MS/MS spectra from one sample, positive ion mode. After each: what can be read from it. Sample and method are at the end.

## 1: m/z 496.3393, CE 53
Mz=86.097 | I=1.00 | ion=C5H12N+
Mz=184.074 | I=0.83 | ion=C5H15NO4P+
Mz=98.984 | I=0.79 | ion=H4O4P+
Mz=125.000 | I=0.62 | ion=C2H6O4P+
Mz=496.341 | I=0.55 | ion=C24H51NO7P+ precursor
Mz=71.073 | I=0.52
Mz=60.081 | I=0.24 | ion=C3H10N+
Mz=104.107 | I=0.09 | ion=C5H14NO+
Mz=56.050 | I=0.09 | ion=C3H6N+
Mz=58.065 | I=0.05 | ion=C3H8N+
-> [M+H]+ of LPC 16:0, C24H50NO7P (rule-based lipid annotation). The spectrum gives chain length, not branching or attachment site. It comes off at 9.1 min.

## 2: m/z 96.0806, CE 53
Mz=55.055 | I=1.00 | ion=C4H7+ (loss of C2H3N)
Mz=53.039 | I=0.08 | ion=C4H5+ (loss of C2H5N)
Mz=96.081 | I=0.02 | ion=C6H10N+ precursor
-> The ion is C6H10N+. It comes off at 9.6 min.

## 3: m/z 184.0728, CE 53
Mz=98.984 | I=1.00 | ion=H4O4P+ (loss of C5H11N)
Mz=86.097 | I=0.75 | ion=C5H12N+ (loss of H3PO4)
Mz=184.074 | I=0.72 | ion=C5H15NO4P+ precursor
Mz=125.000 | I=0.58 | ion=C2H6O4P+ (loss of C3H9N)
Mz=71.073 | I=0.50
Mz=60.081 | I=0.17 | ion=C3H10N+
Mz=56.050 | I=0.14 | ion=C3H6N+
Mz=58.066 | I=0.11 | ion=C3H8N+
Mz=104.107 | I=0.05 | ion=C5H14NO+ (loss of HPO3)
Mz=70.065 | I=0.02
-> The ion is C5H15NO4P+. Possibly formed in the source. It comes off at 9.1 min.

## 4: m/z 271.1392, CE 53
Mz=70.065 | I=1.00 | ion=C4H8N+
Mz=271.141 | I=0.51 | ion=C11H19N4O4+ precursor
Mz=166.098 | I=0.23 | ion=C8H12N3O+
Mz=71.049 | I=0.11 | ion=C4H7O+
Mz=116.071 | I=0.09 | ion=C5H10NO2+
Mz=114.067 | I=0.08 | ion=C4H8N3O+
Mz=229.130 | I=0.07 | ion=C9H17N4O3+ (loss of C2H2O)
Mz=69.045 | I=0.07 | ion=C3H5N2+
Mz=74.024 | I=0.05 | ion=C2H4NO2+
Mz=138.103 | I=0.05 | ion=C7H12N3+
-> Likely formula C11H18N4O4 ([M+H]+, ion C11H19N4O4+). Class: Carboxylic acids and derivatives. It comes off at 9.4 min.
Structure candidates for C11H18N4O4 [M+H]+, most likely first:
CC(=O)NC(CCCN=C1NC(=O)C(C)N1)C(=O)O (in silico) 16%
other 84%

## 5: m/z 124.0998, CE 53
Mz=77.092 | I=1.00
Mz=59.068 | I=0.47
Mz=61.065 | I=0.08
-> No annotation. It comes off at 9.6 min.

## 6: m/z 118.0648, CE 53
Mz=118.066 | I=1.00 | ion=C8H8N+ precursor
Mz=91.055 | I=0.71 | ion=C7H7+ (loss of HCN)
Mz=65.039 | I=0.06 | ion=C5H5+ (loss of C3H3N)
Mz=72.081 | I=0.05
Mz=55.055 | I=0.02
-> The ion is C8H8N+. Class: Indoles and derivatives. It comes off at 9.0 min.

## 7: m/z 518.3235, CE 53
Mz=86.097 | I=1.00 | ion=C5H12N+
Mz=98.984 | I=0.85 | ion=H4O4P+
Mz=71.073 | I=0.84
Mz=518.325 | I=0.79 | ion=C26H49NO7P+ precursor
Mz=104.107 | I=0.58 | ion=C5H14NO+
Mz=60.081 | I=0.58 | ion=C3H10N+
Mz=125.000 | I=0.47 | ion=C2H6O4P+
Mz=184.074 | I=0.42 | ion=C5H15NO4P+
Mz=56.050 | I=0.19 | ion=C3H6N+
Mz=58.066 | I=0.13 | ion=C3H8N+
-> The ion is C26H49NO7P+. Class: Glycerophospholipids. It comes off at 9.2 min.

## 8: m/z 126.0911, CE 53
Mz=126.092 | I=1.00 | ion=C7H12NO+ precursor
Mz=98.060 | I=0.81 | ion=C5H8NO+ (loss of C2H4)
Mz=70.065 | I=0.40 | ion=C4H8N+ (loss of C3H4O)
Mz=69.034 | I=0.23 | ion=C4H5O+ (loss of C3H7N)
Mz=68.050 | I=0.03
-> The ion is C7H12NO+. It comes off at 9.3 min.
Structure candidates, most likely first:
1-(3-hydroxypropyl)pyrrolidin-2-one, O=C1CCCN1CCCO as [M+H-H2O]+ 18%
1-prop-2-enylpyrrolidin-2-one, C=CCN1CCCC1=O as [M+H]+ 3%
other 79%

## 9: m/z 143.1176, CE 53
Mz=126.092 | I=1.00 | ion=C7H12NO+ (loss of NH3)
Mz=98.060 | I=0.74 | ion=C5H8NO+ (loss of C2H7N)
Mz=70.065 | I=0.37 | ion=C4H8N+ (loss of C3H7NO)
Mz=69.034 | I=0.19 | ion=C4H5O+ (loss of C3H10N2)
Mz=143.118 | I=0.06 | ion=C7H15N2O+ precursor
Mz=68.050 | I=0.03
-> The ion is C7H15N2O+. Class: Pyrrolidines. It comes off at 9.3 min.

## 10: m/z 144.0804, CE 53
Mz=144.081 | I=1.00 | ion=C10H10N+ precursor
Mz=115.055 | I=0.25 | ion=C9H7+ (loss of CH3N)
Mz=117.070 | I=0.18 | ion=C9H9+ (loss of HCN)
Mz=91.055 | I=0.17 | ion=C7H7+ (loss of C3H3N)
Mz=117.058 | I=0.15 | ion=C8H7N+•
Mz=95.049 | I=0.04
Mz=89.039 | I=0.04 | ion=C7H5+ (loss of C3H5N)
Mz=103.055 | I=0.04 | ion=C8H7+ (loss of C2H3N)
Mz=142.066 | I=0.03
Mz=128.050 | I=0.03 | ion=C9H6N+ (loss of CH4)
-> The ion is C10H10N+. Class: Indoles and derivatives. It comes off at 9.0 min.

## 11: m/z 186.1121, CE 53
Mz=186.113 | I=1.00 | ion=C9H16NO3+ precursor
Mz=67.055 | I=0.57 | ion=C5H7+
Mz=126.092 | I=0.36 | ion=C7H12NO+ (loss of C2H4O2)
Mz=168.102 | I=0.20 | ion=C9H14NO2+ (loss of H2O)
Mz=95.049 | I=0.16 | ion=C6H7O+ (loss of C3H9NO2)
Mz=65.039 | I=0.10 | ion=C5H5+
Mz=56.050 | I=0.09 | ion=C3H6N+
Mz=74.060 | I=0.07 | ion=C3H8NO+
Mz=71.049 | I=0.06 | ion=C4H7O+
Mz=57.034 | I=0.06 | ion=C3H5O+
-> The ion is C9H16NO3+. It comes off at 9.4 min.

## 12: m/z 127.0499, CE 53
Mz=81.045 | I=1.00 | ion=C4H5N2+ (loss of CH2O2)
Mz=127.051 | I=0.13 | ion=C5H7N2O2+ precursor
Mz=54.034 | I=0.07 | ion=C3H4N+ (loss of C2H3NO2)
Mz=99.056 | I=0.03
-> Likely formula C5H6N2O2 ([M+H]+, ion C5H7N2O2+). Class: Azoles. It comes off at 9.7 min.
Structure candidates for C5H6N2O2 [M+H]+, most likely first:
4-imidazoleacetic acid, O=C(O)Cc1cnc[nH]1 28%
4,5-dihydropyrimidine-4-carboxylic acid, O=C(O)C1CC=NC=N1 12%
other 60%

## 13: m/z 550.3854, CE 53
Mz=86.097 | I=1.00 | ion=C5H12N+
Mz=98.984 | I=0.80 | ion=H4O4P+
Mz=71.073 | I=0.69
Mz=550.388 | I=0.66 | ion=C28H57NO7P+ precursor
Mz=184.074 | I=0.54 | ion=C5H15NO4P+
Mz=125.000 | I=0.52 | ion=C2H6O4P+
Mz=60.081 | I=0.40 | ion=C3H10N+
Mz=104.107 | I=0.34 | ion=C5H14NO+
Mz=56.050 | I=0.15 | ion=C3H6N+
Mz=58.066 | I=0.09 | ion=C3H8N+
-> LPC 20:1, C28H56NO7P, [M+H]+; lysophosphatidylcholine by its class-specific fragments. Double-bond position and branching are not determined. It comes off at 9.1 min.

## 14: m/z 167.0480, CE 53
Mz=167.049 | I=1.00 | ion=C4H11N2O3S+ precursor
Mz=126.022 | I=0.85 | ion=C2H8NO3S+ (loss of C2H3N)
Mz=122.084 | I=0.38
Mz=58.053 | I=0.33
Mz=108.012 | I=0.31 | ion=C2H6NO2S+ (loss of C2H5NO)
Mz=94.065 | I=0.23
Mz=121.076 | I=0.23
Mz=86.084 | I=0.22
Mz=108.069 | I=0.20
Mz=150.022 | I=0.18 | ion=C4H8NO3S+ (loss of NH3)
-> The ion is C4H11N2O3S+. Class: Organic sulfonic acids and derivatives. It comes off at 9.7 min.

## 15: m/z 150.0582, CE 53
Mz=61.011 | I=1.00 | ion=C2H5S+ (loss of C3H7NO2)
Mz=56.050 | I=0.89 | ion=C3H6N+ (loss of C2H6O2S)
Mz=104.053 | I=0.33 | ion=C4H10NS+ (loss of CH2O2)
Mz=133.032 | I=0.23 | ion=C5H9O2S+ (loss of NH3)
Mz=102.055 | I=0.12 | ion=C4H8NO2+ (loss of CH4S)
Mz=87.027 | I=0.08 | ion=C4H7S+ (loss of CH5NO2)
Mz=74.024 | I=0.07 | ion=C2H4NO2+ (loss of C3H8S)
Mz=74.060 | I=0.04 | ion=C3H8NO+ (loss of C2H4OS)
Mz=150.059 | I=0.04 | ion=C5H12NO2S+ precursor
-> [M+H]+ of Methionine (C5H11NO2S); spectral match. CSCCC(N)C(=O)O. Compound class: Organic acids and derivatives / Carboxylic acids and derivatives. It comes off at 9.2 min.

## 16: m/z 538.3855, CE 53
Mz=86.097 | I=1.00 | ion=C5H12N+
Mz=538.388 | I=0.78 | ion=C27H57NO7P+ precursor
Mz=71.073 | I=0.71
Mz=98.984 | I=0.68 | ion=H4O4P+
Mz=104.107 | I=0.60 | ion=C5H14NO+
Mz=60.081 | I=0.50 | ion=C3H10N+
Mz=184.074 | I=0.46 | ion=C5H15NO4P+
Mz=125.000 | I=0.44 | ion=C2H6O4P+
Mz=56.050 | I=0.14 | ion=C3H6N+
Mz=58.066 | I=0.10 | ion=C3H8N+
-> [M+H]+ of LPC 19:0, C27H56NO7P (rule-based lipid annotation). It comes off at 9.1 min.

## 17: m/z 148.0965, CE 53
Mz=74.024 | I=1.00 | ion=C2H4NO2+ (loss of C4H10O)
Mz=84.081 | I=0.11 | ion=C5H10N+ (loss of CH2O2 + H2O)
Mz=130.087 | I=0.06 | ion=C6H12NO2+ (loss of H2O)
Mz=57.070 | I=0.04 | ion=C4H9+ (loss of C2H5NO3)
Mz=58.066 | I=0.04 | ion=C3H8N+ (loss of C3H6O3)
Mz=148.097 | I=0.04 | ion=C6H14NO3+ precursor
Mz=67.055 | I=0.03 | ion=C5H7+ (loss of CH7NO3)
Mz=113.060 | I=0.02 | ion=C6H9O2+ (loss of H2O + NH3)
-> Putatively Hydroxyisoleucine (C6H13NO3, [M+H]+): CC(O)C(C)C(N)C(=O)O. Class: Carboxylic acids and derivatives. It comes off at 9.6 min.

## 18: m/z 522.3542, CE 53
Mz=86.097 | I=1.00 | ion=C5H12N+
Mz=98.984 | I=0.86 | ion=H4O4P+
Mz=184.074 | I=0.74 | ion=C5H15NO4P+
Mz=125.000 | I=0.61 | ion=C2H6O4P+
Mz=71.073 | I=0.56
Mz=522.357 | I=0.49 | ion=C26H53NO7P+ precursor
Mz=60.081 | I=0.25 | ion=C3H10N+
Mz=56.050 | I=0.10 | ion=C3H6N+
Mz=104.107 | I=0.10 | ion=C5H14NO+
Mz=58.066 | I=0.05 | ion=C3H8N+
-> Fragments are those of a lysophosphatidylcholine. Mass fits LPC 18:1, C26H52NO7P, as [M+H]+. It comes off at 9.0 min.

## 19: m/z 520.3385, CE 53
Mz=86.097 | I=1.00 | ion=C5H12N+
Mz=520.341 | I=0.82 | ion=C26H51NO7P+ precursor
Mz=71.073 | I=0.74
Mz=98.984 | I=0.73 | ion=H4O4P+
Mz=104.107 | I=0.58 | ion=C5H14NO+
Mz=184.074 | I=0.54 | ion=C5H15NO4P+
Mz=125.000 | I=0.52 | ion=C2H6O4P+
Mz=60.081 | I=0.49 | ion=C3H10N+
Mz=56.050 | I=0.16 | ion=C3H6N+
Mz=67.055 | I=0.12 | ion=C5H7+
-> lysophosphatidylcholine; LPC 18:2; C26H50NO7P; [M+H]+. It comes off at 9.5 min.

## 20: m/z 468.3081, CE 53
Mz=86.097 | I=1.00 | ion=C5H12N+
Mz=468.310 | I=0.85 | ion=C22H47NO7P+ precursor
Mz=71.073 | I=0.73
Mz=98.984 | I=0.68 | ion=H4O4P+
Mz=104.107 | I=0.65 | ion=C5H14NO+
Mz=184.074 | I=0.52 | ion=C5H15NO4P+
Mz=60.081 | I=0.49 | ion=C3H10N+
Mz=125.000 | I=0.46 | ion=C2H6O4P+
Mz=56.050 | I=0.15 | ion=C3H6N+
Mz=58.066 | I=0.11 | ion=C3H8N+
-> Lipid: LPC 14:0 (C22H46NO7P, [M+H]+). It comes off at 9.3 min.

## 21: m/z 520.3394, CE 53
Mz=86.097 | I=1.00 | ion=C5H12N+
Mz=184.074 | I=0.81 | ion=C5H15NO4P+
Mz=98.984 | I=0.79 | ion=H4O4P+
Mz=125.000 | I=0.62 | ion=C2H6O4P+
Mz=520.341 | I=0.56 | ion=C26H51NO7P+ precursor
Mz=71.073 | I=0.52
Mz=60.081 | I=0.26 | ion=C3H10N+
Mz=104.107 | I=0.10 | ion=C5H14NO+
Mz=56.050 | I=0.09 | ion=C3H6N+
Mz=58.065 | I=0.05 | ion=C3H8N+
-> [M+H]+ of LPC 18:2, C26H50NO7P (rule-based lipid annotation). Double-bond position and branching are not determined. It comes off at 9.1 min.

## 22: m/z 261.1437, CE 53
Mz=84.045 | I=1.00 | ion=C4H6NO+
Mz=86.097 | I=0.59 | ion=C5H12N+
Mz=56.050 | I=0.34 | ion=C3H6N+
Mz=132.102 | I=0.25 | ion=C6H14NO2+
Mz=261.145 | I=0.19 | ion=C11H21N2O5+ precursor
Mz=244.119 | I=0.06 | ion=C11H18NO5+ (loss of NH3)
Mz=130.051 | I=0.05 | ion=C5H8NO3+
Mz=198.113 | I=0.05 | ion=C10H16NO3+ (loss of CH5NO2)
Mz=142.050 | I=0.04 | ion=C6H8NO3+
Mz=86.060 | I=0.03 | ion=C4H8NO+
-> Level 3: C11H20N2O5 | [M+H]+ | gamma-Glutamylleucine or isomer | CC(C)CC(N=C(O)CCC(N)C(=O)O)C(=O)O. Class: Organic acids and derivatives > Carboxylic acids and derivatives. It comes off at 9.6 min.

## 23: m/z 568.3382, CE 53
Mz=86.097 | I=1.00 | ion=C5H12N+
Mz=98.985 | I=0.94 | ion=H4O4P+
Mz=184.074 | I=0.63 | ion=C5H15NO4P+
Mz=125.000 | I=0.62 | ion=C2H6O4P+
Mz=71.073 | I=0.61
Mz=568.341 | I=0.51 | ion=C30H51NO7P+ precursor
Mz=60.081 | I=0.26 | ion=C3H10N+
Mz=56.050 | I=0.12 | ion=C3H6N+
Mz=104.107 | I=0.11 | ion=C5H14NO+
Mz=58.066 | I=0.06 | ion=C3H8N+
-> lysophosphatidylcholine; LPC 22:6; C30H50NO7P; [M+H]+. It comes off at 9.0 min.

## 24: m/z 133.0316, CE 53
Mz=61.011 | I=1.00 | ion=C2H5S+ (loss of C3H4O2)
Mz=87.027 | I=0.84 | ion=C4H7S+ (loss of CH2O2)
Mz=133.032 | I=0.34 | ion=C5H9O2S+ precursor
Mz=72.003 | I=0.23
Mz=58.995 | I=0.20 | ion=C2H3S+ (loss of C3H6O2)
Mz=85.029 | I=0.10 | ion=C4H5O2+ (loss of CH4S)
Mz=85.011 | I=0.09 | ion=C4H5S+ (loss of CH4O2)
Mz=70.995 | I=0.08 | ion=C3H3S+ (loss of C2H6O2)
Mz=53.039 | I=0.08 | ion=C4H5+ (loss of CH4O2S)
Mz=57.034 | I=0.06 | ion=C3H5O+ (loss of C2H4OS)
-> Likely formula C5H8O2S ([M+H]+, ion C5H9O2S+). It comes off at 9.2 min.
Structure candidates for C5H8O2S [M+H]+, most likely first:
3-methylsulfanyloxolan-2-one, CSC1CCOC1=O 42%
other 58%

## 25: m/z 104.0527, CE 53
Mz=61.011 | I=1.00 | ion=C2H5S+ (loss of C2H5N)
Mz=56.050 | I=0.31 | ion=C3H6N+ (loss of CH4S)
Mz=60.081 | I=0.13 | ion=C3H10N+ (loss of CS)
Mz=58.066 | I=0.06 | ion=C3H8N+ (loss of CH2S)
-> The ion is C4H10NS+. Possibly formed in the source. It comes off at 9.2 min.

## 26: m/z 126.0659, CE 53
Mz=126.067 | I=1.00 | ion=C5H8N3O+ precursor
Mz=109.040 | I=0.29 | ion=C5H5N2O+ (loss of NH3)
Mz=83.061 | I=0.15 | ion=C4H7N2+ (loss of HNCO)
Mz=81.045 | I=0.13 | ion=C4H5N2+ (loss of CH3NO)
Mz=56.050 | I=0.12 | ion=C3H6N+ (loss of C2H2N2O)
Mz=108.056 | I=0.11 | ion=C5H6N3+ (loss of H2O)
Mz=54.034 | I=0.10 | ion=C3H4N+ (loss of C2H4N2O)
Mz=82.029 | I=0.07 | ion=C4H4NO+ (loss of CH4N2)
Mz=71.024 | I=0.02 | ion=C2H3N2O+ (loss of C3H5N)
Mz=85.029 | I=0.01
-> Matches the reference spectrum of 5-methylcytosine. Formula C5H7N3O, ion [M+H]+, structure Cc1c[nH]c(=O)nc1N. Compound class: Organoheterocyclic compounds / Diazines. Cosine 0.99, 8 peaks. It comes off at 8.9 min.

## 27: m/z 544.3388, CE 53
Mz=86.097 | I=1.00 | ion=C5H12N+
Mz=98.984 | I=0.87 | ion=H4O4P+
Mz=184.074 | I=0.65 | ion=C5H15NO4P+
Mz=125.000 | I=0.60 | ion=C2H6O4P+
Mz=71.073 | I=0.59
Mz=544.341 | I=0.47 | ion=C28H51NO7P+ precursor
Mz=60.081 | I=0.26 | ion=C3H10N+
Mz=56.050 | I=0.11 | ion=C3H6N+
Mz=104.107 | I=0.10 | ion=C5H14NO+
Mz=58.065 | I=0.06 | ion=C3H8N+
-> lysophosphatidylcholine; LPC 20:4; C28H50NO7P; [M+H]+. Double-bond position and branching are not determined. It comes off at 9.0 min.

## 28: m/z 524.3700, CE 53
Mz=86.097 | I=1.00 | ion=C5H12N+
Mz=98.984 | I=0.83 | ion=H4O4P+
Mz=184.074 | I=0.76 | ion=C5H15NO4P+
Mz=125.000 | I=0.62 | ion=C2H6O4P+
Mz=71.073 | I=0.54
Mz=524.372 | I=0.50 | ion=C26H55NO7P+ precursor
Mz=60.081 | I=0.24 | ion=C3H10N+
Mz=56.050 | I=0.10 | ion=C3H6N+
Mz=104.107 | I=0.10 | ion=C5H14NO+
Mz=58.065 | I=0.05 | ion=C3H8N+
-> lysophosphatidylcholine; LPC 18:0; C26H54NO7P; [M+H]+. It comes off at 9.0 min.

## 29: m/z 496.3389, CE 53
Mz=86.097 | I=1.00 | ion=C5H12N+
Mz=496.341 | I=0.93 | ion=C24H51NO7P+ precursor
Mz=71.073 | I=0.67
Mz=98.984 | I=0.66 | ion=H4O4P+
Mz=104.107 | I=0.66 | ion=C5H14NO+
Mz=184.074 | I=0.56 | ion=C5H15NO4P+
Mz=125.000 | I=0.49 | ion=C2H6O4P+
Mz=60.081 | I=0.48 | ion=C3H10N+
Mz=56.050 | I=0.15 | ion=C3H6N+
Mz=58.066 | I=0.10 | ion=C3H8N+
-> [M+H]+ of LPC 16:0, C24H50NO7P (rule-based lipid annotation). It comes off at 9.5 min.

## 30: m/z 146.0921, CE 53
Mz=86.060 | I=1.00 | ion=C4H8NO+ (loss of CH4N2O)
Mz=146.093 | I=0.98 | ion=C5H12N3O2+ precursor
Mz=87.044 | I=0.96 | ion=C4H7O2+ (loss of CH5N3)
Mz=69.034 | I=0.28 | ion=C4H5O+ (loss of CH7N3O)
Mz=60.056 | I=0.26
Mz=104.071 | I=0.17 | ion=C4H10NO2+ (loss of CH2N2)
Mz=128.082 | I=0.13 | ion=C5H10N3O+ (loss of H2O)
Mz=111.056 | I=0.11 | ion=C5H7N2O+ (loss of H2O + NH3)
Mz=56.050 | I=0.05 | ion=C3H6N+ (loss of C2H6N2O2)
Mz=83.061 | I=0.03 | ion=C4H7N2+ (loss of CH5NO2)
-> [M+H]+ of 4-guanidinobutanoic acid (C5H11N3O2); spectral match. N=C(N)NCCCC(=O)O. (Carboxylic acids and derivatives). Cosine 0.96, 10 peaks. It comes off at 9.3 min.

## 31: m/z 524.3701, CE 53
Mz=86.097 | I=1.00 | ion=C5H12N+
Mz=524.372 | I=0.78 | ion=C26H55NO7P+ precursor
Mz=98.984 | I=0.72 | ion=H4O4P+
Mz=71.073 | I=0.71
Mz=104.107 | I=0.61 | ion=C5H14NO+
Mz=184.074 | I=0.54 | ion=C5H15NO4P+
Mz=125.000 | I=0.52 | ion=C2H6O4P+
Mz=60.081 | I=0.50 | ion=C3H10N+
Mz=56.050 | I=0.15 | ion=C3H6N+
Mz=58.066 | I=0.11 | ion=C3H8N+
-> Lipid: LPC 18:0 (C26H54NO7P, [M+H]+). It comes off at 9.4 min.

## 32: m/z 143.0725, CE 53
Mz=143.073 | I=1.00 | ion=C5H8FN4+ precursor
Mz=115.055 | I=0.81
Mz=117.058 | I=0.20
Mz=89.039 | I=0.12
Mz=116.062 | I=0.09 | ion=C4H7FN3+ (loss of HCN)
Mz=90.047 | I=0.08
Mz=128.050 | I=0.06
Mz=91.054 | I=0.06
Mz=117.070 | I=0.05
Mz=116.058 | I=0.03
-> The ion is best explained as C5H8FN4+. It comes off at 9.0 min.

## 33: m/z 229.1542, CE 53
Mz=70.065 | I=1.00 | ion=C4H8N+
Mz=229.155 | I=0.67 | ion=C11H21N2O3+ precursor
Mz=142.087 | I=0.29 | ion=C7H12NO2+ (loss of C4H9NO)
Mz=58.066 | I=0.18 | ion=C3H8N+
Mz=96.081 | I=0.13 | ion=C6H10N+
Mz=60.081 | I=0.08 | ion=C3H10N+
Mz=68.050 | I=0.05 | ion=C4H6N+
Mz=114.055 | I=0.03
Mz=124.076 | I=0.03
Mz=55.018 | I=0.03
-> The ion is C11H21N2O3+. Class: Carboxylic acids and derivatives. It comes off at 9.4 min.
Structure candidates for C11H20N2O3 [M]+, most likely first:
Tmap, CC(C(=O)N1CCCC1C(=O)[O-])[N+](C)(C)C 30%
other 70%

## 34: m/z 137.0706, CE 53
Mz=137.071 | I=1.00 | ion=C7H9N2O+ precursor
Mz=94.065 | I=0.50 | ion=C6H8N+ (loss of HNCO)
Mz=110.060 | I=0.19 | ion=C6H8NO+ (loss of HCN)
Mz=96.045 | I=0.14 | ion=C5H6NO+ (loss of C2H3N)
Mz=65.039 | I=0.07 | ion=C5H5+ (loss of C2H4N2O)
Mz=53.039 | I=0.06 | ion=C4H5+ (loss of C3H4N2O)
Mz=93.058 | I=0.05 | ion=C6H7N+•
Mz=79.042 | I=0.04
Mz=67.055 | I=0.04 | ion=C5H7+ (loss of C2H2N2O)
Mz=92.050 | I=0.03 | ion=C6H6N+ (loss of CH3NO)
-> Putatively 1-Methylnicotinamide (C7H9N2O, [M]+): c1cc[n+](C)cc1C(N)=O. Compound class: Pyridines and derivatives. It comes off at 9.4 min.

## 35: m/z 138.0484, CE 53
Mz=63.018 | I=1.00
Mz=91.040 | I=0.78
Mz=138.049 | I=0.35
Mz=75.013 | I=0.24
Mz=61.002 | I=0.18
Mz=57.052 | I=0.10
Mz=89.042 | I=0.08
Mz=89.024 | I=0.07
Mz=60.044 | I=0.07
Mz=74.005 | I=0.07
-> No confident match or formula. It comes off at 9.2 min.

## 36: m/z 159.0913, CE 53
Mz=132.081 | I=1.00 | ion=C9H10N+ (loss of HCN)
Mz=159.092 | I=0.99 | ion=C10H11N2+ precursor
Mz=117.058 | I=0.98 | ion=C8H7N+•
Mz=130.066 | I=0.72 | ion=C9H8N+ (loss of CH3N)
Mz=115.055 | I=0.66 | ion=C9H7+ (loss of CH4N2)
Mz=142.066 | I=0.20 | ion=C10H8N+ (loss of NH3)
Mz=118.065 | I=0.17 | ion=C8H8N+ (loss of C2H3N)
Mz=91.054 | I=0.17 | ion=C7H7+ (loss of C3H4N2)
Mz=105.070 | I=0.09 | ion=C8H9+ (loss of C2H2N2)
Mz=116.050 | I=0.09 | ion=C8H6N+ (loss of C2H5N)
-> Likely formula C10H10N2 ([M+H]+, ion C10H11N2+). Class: Indoles and derivatives. It comes off at 9.0 min.
Structure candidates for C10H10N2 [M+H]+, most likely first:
1,2,3,4-tetrahydropyrrolo[2,3-b]indole, c1ccc2c3c([nH]c2c1)NCC3 39%
3-(aziridin-2-yl)-1H-indole, c1ccc2c(C3CN3)c[nH]c2c1 10%
2-(1H-indol-3-yl)ethanimine, N=CCc1c[nH]c2ccccc12 6%
other 45%

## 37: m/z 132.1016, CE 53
Mz=58.066 | I=1.00 | ion=C3H8N+ (loss of C3H6O2)
Mz=132.102 | I=0.69 | ion=C6H14NO2+ precursor
Mz=86.097 | I=0.60 | ion=C5H12N+ (loss of CH2O2)
Mz=69.070 | I=0.07 | ion=C5H9+ (loss of CH5NO2)
Mz=104.071 | I=0.04
Mz=57.058 | I=0.03
Mz=72.081 | I=0.02
-> The ion is C6H14NO2+. Class: Carboxylic acids and derivatives. Possibly formed in the source. It comes off at 9.6 min.

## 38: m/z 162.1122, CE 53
Mz=162.113 | I=1.00 | ion=C7H16NO3+ precursor
Mz=60.081 | I=0.43 | ion=C3H10N+
Mz=103.039 | I=0.42 | ion=C4H7O3+ (loss of C3H9N)
Mz=85.029 | I=0.23 | ion=C4H5O2+ (loss of C3H11NO)
Mz=102.092 | I=0.19 | ion=C5H12NO+ (loss of C2H4O2)
Mz=58.066 | I=0.14 | ion=C3H8N+
Mz=57.034 | I=0.08 | ion=C3H5O+
Mz=59.073 | I=0.08
Mz=61.029 | I=0.01
-> The ion is C7H16NO3+. Class: Organonitrogen compounds. It comes off at 9.5 min.

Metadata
Species: Rattus norvegicus
Acquired on: Thermo Q Exactive Orbitrap
Study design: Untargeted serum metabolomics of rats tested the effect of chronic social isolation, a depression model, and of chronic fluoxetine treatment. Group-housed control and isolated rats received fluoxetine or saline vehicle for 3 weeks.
Treatment: vehicle (saline)
Time: 3 weeks treatment
Health: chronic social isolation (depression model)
Material: serum
This injection: group: Chronic social isolation
Data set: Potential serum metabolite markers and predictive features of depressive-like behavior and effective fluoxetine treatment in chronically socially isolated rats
